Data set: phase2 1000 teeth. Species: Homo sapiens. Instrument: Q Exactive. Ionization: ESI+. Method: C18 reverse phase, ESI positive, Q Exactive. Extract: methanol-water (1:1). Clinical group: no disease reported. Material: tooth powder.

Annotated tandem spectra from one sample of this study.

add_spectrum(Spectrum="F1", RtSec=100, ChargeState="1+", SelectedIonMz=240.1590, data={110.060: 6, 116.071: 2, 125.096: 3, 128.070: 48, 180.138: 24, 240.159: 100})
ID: Likely formula C13H21NO3 ([M+H]+, ion C13H22NO3+).
Annotated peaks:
  110.060 C6H8NO+
  116.071 C5H10NO2+
  125.096 C8H13O+
  128.070 C6H10NO2+
  180.138 C11H18NO+ (loss of C2H4O2)
  240.159 C13H22NO3+ (precursor)

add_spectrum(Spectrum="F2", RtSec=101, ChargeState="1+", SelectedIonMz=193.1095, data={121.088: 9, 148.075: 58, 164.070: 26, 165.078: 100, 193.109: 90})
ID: No annotation.

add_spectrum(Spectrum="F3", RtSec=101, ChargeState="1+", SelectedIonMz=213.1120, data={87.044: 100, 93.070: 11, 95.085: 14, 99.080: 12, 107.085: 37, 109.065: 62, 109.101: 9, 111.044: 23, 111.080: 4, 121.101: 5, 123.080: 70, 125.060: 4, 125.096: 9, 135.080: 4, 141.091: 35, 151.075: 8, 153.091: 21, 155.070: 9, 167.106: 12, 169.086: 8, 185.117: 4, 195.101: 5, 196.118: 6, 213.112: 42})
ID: The ion is C11H17O4+.
Annotated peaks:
  87.044 C4H7O2+
  93.070 C7H9+
  95.085 C7H11+
  99.080 C6H11O+
  107.085 C8H11+
  109.065 C7H9O+
  109.101 C8H13+
  111.044 C6H7O2+
  111.080 C7H11O+
  121.101 C9H13+ (loss of C2H4O4)
  123.080 C8H11O+ (loss of C3H6O3)
  125.060 C7H9O2+ (loss of C4H8O2)
  125.096 C8H13O+ (loss of C3H4O3)
  135.080 C9H11O+ (loss of C2H6O3)
  141.091 C8H13O2+ (loss of C3H4O2)
  151.075 C9H11O2+ (loss of C2H6O2)
  153.091 C9H13O2+ (loss of C2H4O2)
  155.070 C8H11O3+ (loss of C3H6O)
  167.106 C10H15O2+ (loss of CH2O2)
  169.086 C9H13O3+ (loss of C2H4O)
  185.117 C10H17O3+ (loss of CO)
  195.101 C11H15O3+ (loss of H2O)
  213.112 C11H17O4+ (precursor)
